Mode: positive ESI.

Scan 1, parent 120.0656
strong, 20-100% at m/z 56.0506 [C3H6N+ loss of CH2O2 + H2O], 74.0611 [C3H8NO+ loss of CH2O2].
weak, 0-20% at m/z 74.0247 [C2H4NO2+ loss of C2H6O], 102.0558 [C4H8NO2+ loss of H2O], 120.0660 [C4H10NO3+ (precursor)].
Assignment: Homoserine, C4H9NO3, [M+H]+, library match (level 2). SMILES OC(=O)C(N)CCO Could also be threonine (CC(O)C(N)C(=O)O). (Organic acids and derivatives > Carboxylic acids and derivatives). Elutes at 713 s.

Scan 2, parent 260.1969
strong, 20-100% at m/z 84.0817 [C5H10N+ loss of C7H16N2O3], 86.0973 [C5H12N+ loss of C7H14N2O3], 129.1028 [C6H13N2O+ loss of C6H13NO2], 147.1136 [C6H15N2O2+ loss of C6H11NO], 148.0607, 243.1713 [C12H23N2O3+ loss of NH3], 260.1978 [C12H26N3O3+ (precursor)].
weak, 0-20% at m/z 85.0852, 101.1081 [C5H13N2+ loss of C7H13NO3], 149.0239, 150.0591, 204.0458, 213.0876.
Assignment: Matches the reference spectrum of Lysyl-Isoleucine. Formula C12H25N3O3, ion [M+H]+, structure CCC(C)C(NC(=O)C(N)CCCCN)C(=O)O. Could also be H-Lys-Leu-OH (CC(C)CC(NC(=O)C(N)CCCCN)C(=O)O). Compound class: Carboxylic acids and derivatives. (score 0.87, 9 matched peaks). Elutes at 734 s.

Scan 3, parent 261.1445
strong, 20-100% at m/z 86.0974 [C5H12N+ loss of C6H9NO5], 148.0610 [C5H10NO4+ loss of C6H11NO], 261.1458 [C11H21N2O5+ (precursor)].
weak, 0-20% at m/z 84.0817 [C5H10N+ loss of C6H11NO5], 149.0239.
Assignment: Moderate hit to Leu-Glu, CC(C)CC(N)C(=O)NC(CCC(=O)O)C(=O)O; C11H20N2O5 as [M+H]+. The formula is firmer than the structure. Ambiguous: Isoleucylglutamate (CCC(C)C(N)C(=O)NC(CCC(=O)O)C(=O)O) fits too. Compound class: Carboxylic acids and derivatives. Elutes at 726 s.

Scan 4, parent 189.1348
strong, 20-100% at m/z 70.0662 [C4H8N+ loss of C3H9N3O2], 74.0723, 116.0714 [C5H10NO2+ loss of C2H7N3], 189.1353 [C7H17N4O2+ (precursor)].
weak, 0-20% at m/z 57.0459 [C2H5N2+ loss of C5H12N2O2], 60.0818, 72.0817 [C4H10N+ loss of C3H7N3O2], 84.0816, 90.0185, 115.0873 [C5H11N2O+ loss of C2H6N2O], 130.0867, 133.0976 [C5H13N2O2+ loss of C2H4N2], 144.1136 [C6H14N3O+ loss of CH3NO], 149.0239, 158.0928 [C6H12N3O2+ loss of CH5N], 171.1245 [C7H15N4O+ loss of H2O], 172.1087 [C7H14N3O2+ loss of NH3].
Assignment: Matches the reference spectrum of Targinine. Formula C7H16N4O2, ion [M+H]+, structure CNC(=N)NCCCC(N)C(=O)O. No standard was run, so an isomer is possible. Compound class: Organic acids and derivatives > Carboxylic acids and derivatives. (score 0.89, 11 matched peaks). Elutes at 1168 s.

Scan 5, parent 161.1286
strong, 20-100% at m/z 84.0817 [C5H10N+ loss of C2H7NO2], 130.0869 [C6H12NO2+ loss of CH5N], 161.1291 [C7H17N2O2+ (precursor)].
weak, 0-20% at m/z 98.0974 [C6H12N+ loss of CH5NO2], 144.1027 [C7H14NO2+ loss of NH3].
Assignment: [M+H]+ of N-Methyllysine (C7H16N2O2); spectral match. CNCCCCC(N)C(=O)O Regioisomers cannot be ruled out by MS2. Belongs to Organic acids and derivatives > Carboxylic acids and derivatives. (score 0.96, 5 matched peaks). Elutes at 1200 s.

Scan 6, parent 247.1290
strong, 20-100% at m/z 72.0818 [C4H10N+ valine immonium], 148.0610 [C5H10NO4+ loss of C5H9NO], 247.1297 [C10H19N2O5+ (precursor)].
weak, 0-20% at m/z 55.0554 [C4H7+ loss of C6H12N2O5], 86.0975.
Assignment: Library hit: Val-Glu; C10H18N2O5; [M+H]+; CC(C)C(N)C(=O)NC(CCC(=O)O)C(=O)O. Compound class: Carboxylic acids and derivatives. Elutes at 799 s.

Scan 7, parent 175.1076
strong, 20-100% at m/z 72.0818 [C4H10N+ loss of C3H5NO3], 118.0869 [C5H12NO2+ loss of C2H3NO], 129.1028 [C6H13N2O+ loss of CH2O2].
weak, 0-20% at m/z 98.9851, 130.0867, 175.1082 [C7H15N2O3+ (precursor)].
Assignment: Putatively Gly-Val (C7H14N2O3, [M+H]+): CC(C)C(N=C(O)CN)C(=O)O The spectrum does not separate it from CC(CC(N)=O)NC(C)C(=O)O. Class: Organic acids and derivatives / Carboxylic acids and derivatives. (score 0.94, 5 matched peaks). Elutes at 595 s.

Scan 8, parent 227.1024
strong, 20-100% at m/z 70.0661 [C4H8N+ loss of C6H7NO4], 84.0453 [C4H6NO+ loss of C6H9NO3], 116.0712 [C5H10NO2+ loss of C5H5NO2], 227.1029 [C10H15N2O4+ (precursor)].
weak, 0-20% at m/z 60.0455, 83.0613, 114.9620, 129.0663, 181.0981 [C9H13N2O2+ loss of CH2O2], 182.0791, 209.0919 [C10H13N2O3+ loss of H2O].
Assignment: Tentative: PyroGlu-Pro (C10H14N2O4, [M+H]+), C1(C(=O)O)CCCN1C(=O)C1CCC(=O)N1, or a close isomer. Compound class: Organic acids and derivatives / Carboxylic acids and derivatives. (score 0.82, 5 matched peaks). Elutes at 648 s.

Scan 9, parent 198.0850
strong, 20-100% at m/z 74.0975, 138.0531 [C5H9NNaO2+ loss of CH4N2O], 153.0641 [C5H10N2NaO2+ loss of CH3NO], 181.0591 [C6H10N2NaO3+ loss of NH3], 198.0860 [C6H13N3NaO3+ (precursor)].
weak, 0-20% at m/z 60.0818, 69.0710, 95.0611, 100.0767 [C5H10NO+ loss of CH3N2NaO2], 111.1177, 154.1349, 155.0796 [C5H12N2NaO2+ loss of HNCO], 175.9867.
Assignment: C6H13N3O3, [M+Na]+: Citrulline or an isomer (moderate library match). NC(=O)NCCCC(N)C(=O)O. Belongs to Carboxylic acids and derivatives. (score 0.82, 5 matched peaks). Elutes at 792 s.

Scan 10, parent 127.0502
strong, 20-100% at m/z 110.0244 [C5H4NO2+ loss of NH3], 127.0508 [C5H7N2O2+ (precursor)].
weak, 0-20% at m/z 56.0507 [C3H6N+ loss of C2HNO2], 69.0346, 70.0661, 71.0502, 81.0344, 81.0709, 82.0298 [C4H4NO+ loss of CH3NO], 82.0660, 84.0453 [C4H6NO+ loss of HNCO], 99.0450, 100.0765, 108.0453, 109.0406 [C5H5N2O+ loss of H2O], 110.0608, 111.0278.
Assignment: Tentative: Thymine (C5H6N2O2, [M+H]+), c1nc(O)nc(O)c1C, or a close isomer. (Organoheterocyclic compounds / Diazines). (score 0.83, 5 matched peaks). Elutes at 153 s.

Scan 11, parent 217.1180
strong, 20-100% at m/z 74.0610 [C3H8NO+ loss of C6H9NO3], 116.0713 [C5H10NO2+ loss of C4H7NO2], 217.1192 [C9H17N2O4+ (precursor)].
weak, 0-20% at m/z 70.0662 [C4H8N+ loss of C5H9NO4], 155.0706, 173.0813, 199.1083 [C9H15N2O3+ loss of H2O].
Assignment: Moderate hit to H-thr-pro-oh, C(C)(O)C(N)C(=O)N1CCCC1C(=O)O; C9H16N2O4 as [M+H]+. The formula is firmer than the structure. Class: Carboxylic acids and derivatives. Elutes at 569 s.

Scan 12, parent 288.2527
strong, 20-100% at m/z 88.0766 [C4H10NO+], 106.0870 [C4H12NO2+ loss of C12H22O], 288.2544 [C16H34NO3+ (precursor)].
weak, 0-20% at m/z 70.0662 [C4H8N+], 227.2013 [C14H27O2+ loss of C2H7NO].
Assignment: Neutral formula C16H33NO3 ([M+H]+); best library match Lauryl diethanolamide, SMILES CCCCCCCCCCCC(=O)N(CCO)CCO. The spectrum does not place double bonds or branches. (Fatty Acyls). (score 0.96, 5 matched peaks). Elutes at 82 s.

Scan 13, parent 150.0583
strong, 20-100% at m/z 56.0506 [C3H6N+ loss of C2H6O2S], 61.0117 [C2H5S+ loss of C3H7NO2], 102.0557 [C4H8NO2+ loss of CH4S], 104.0536 [C4H10NS+ loss of CH2O2], 133.0323 [C5H9O2S+ loss of NH3].
weak, 0-20% at m/z 74.0248 [C2H4NO2+ loss of C3H8S], 74.0610 [C3H8NO+ loss of C2H4OS], 87.0272 [C4H7S+ loss of CH5NO2], 121.0290, 150.0587 [C5H12NO2S+ (precursor)].
Assignment: Neutral formula C5H11NO2S ([M+H]+); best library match Methionine, SMILES CSCCC(N)C(=O)O. Class: Organic acids and derivatives > Carboxylic acids and derivatives. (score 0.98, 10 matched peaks). Elutes at 519 s.

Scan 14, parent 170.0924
strong, 20-100% at m/z 109.0767 [C6H9N2+ loss of CH3NO2], 170.0931 [C7H12N3O2+ (precursor)].
weak, 0-20% at m/z 72.0454, 83.0610 [C4H7N2+ loss of C3H5NO2], 89.0718, 95.0609 [C5H7N2+ loss of C2H5NO2], 96.0690, 97.0769 [C5H9N2+ loss of C2H3NO2], 125.0717 [C6H9N2O+ loss of CH3NO], 126.1031 [C6H12N3+ loss of CO2], 153.0664 [C7H9N2O2+ loss of NH3].
Assignment: C7H11N3O2, seen as [M+H]+. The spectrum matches 3-methylhistidine, Cn1cncc1CC(N)C(=O)O (MSI level 2). Alternative with the same formula: 1-Methyl-L-histidine (Cn1cnc(CC(N)C(=O)O)c1). Compound class: Carboxylic acids and derivatives. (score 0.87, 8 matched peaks). Elutes at 683 s.

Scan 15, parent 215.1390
strong, 20-100% at m/z 70.0662 [C4H8N+ loss of C6H11NO3], 116.0713 [C5H10NO2+ loss of C5H9NO], 215.1400 [C10H19N2O3+ (precursor)].
weak, 0-20% at m/z 71.0693, 72.0818 [C4H10N+ loss of C6H9NO3], 81.0708, 98.0972.
Assignment: Tentative: H-Pro-Val-OH (C10H18N2O3, [M+H]+), CC(C)C(NC(=O)C1CCCN1)C(=O)O, or a close isomer. Class: Organic acids and derivatives / Carboxylic acids and derivatives. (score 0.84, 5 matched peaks). Elutes at 491 s.

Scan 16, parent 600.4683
strong, 20-100% at m/z 71.0865 [C5H11+], 85.1021 [C6H13+], 89.0606 [C4H9O2+], 133.0865 [C6H13O3+], 177.1127 [C8H17O4+], 600.4706 [C30H66NO10+ (precursor)].
weak, 0-20% at m/z 57.0710 [C4H9+], 73.0658 [C4H9O+], 83.0865 [C6H11+], 87.0450 [C4H7O2+], 97.1021 [C7H13+], 99.1178 [C7H15+], 117.0917 [C6H13O2+], 131.0708 [C6H11O3+], 221.1391 [C10H21O5+], 229.2172, 257.2483 [C16H33O2+], 301.2748 [C18H37O3+], 415.2552 [C18H39O10+ loss of C12H27N], 583.4433 [C30H63O10+ loss of NH3].
Assignment: Neutral formula C30H62O10 ([M+NH4]+); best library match Polidocanol, SMILES CCCCCCCCCCCCOCCOCCOCCOCCOCCOCCOCCOCCOCCO. Chain, branch and double-bond positions are not determined. Class: Organooxygen compounds. Elutes at 82 s.

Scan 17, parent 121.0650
strong, 20-100% at m/z 93.0708 [C7H9+ loss of CO], 103.0551 [C8H7+ loss of H2O], 121.0655 [C8H9O+ (precursor)].
weak, 0-20% at m/z 53.0398 [C4H5+ loss of C4H4O], 57.0346 [C3H5O+ loss of C5H4], 85.0293, 91.0552 [C7H7+ loss of CH2O], 94.0740, 95.0500 [C6H7O+ loss of C2H2], 104.0504, 104.0583.
Assignment: Formula only (level 4): ion C8H9O+; adduct uncertain. Elutes at 500 s.

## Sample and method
Species: Flavobacterium_sp
Mass spectrometer: Q Exactive
Preparation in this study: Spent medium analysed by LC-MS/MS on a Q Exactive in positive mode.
Material: spent medium
Treatment: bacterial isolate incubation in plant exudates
Method: Q Exactive, positive mode, LC-MS/MS
Strain: URHB0058
Dataset: Avena isolates exudates uptake
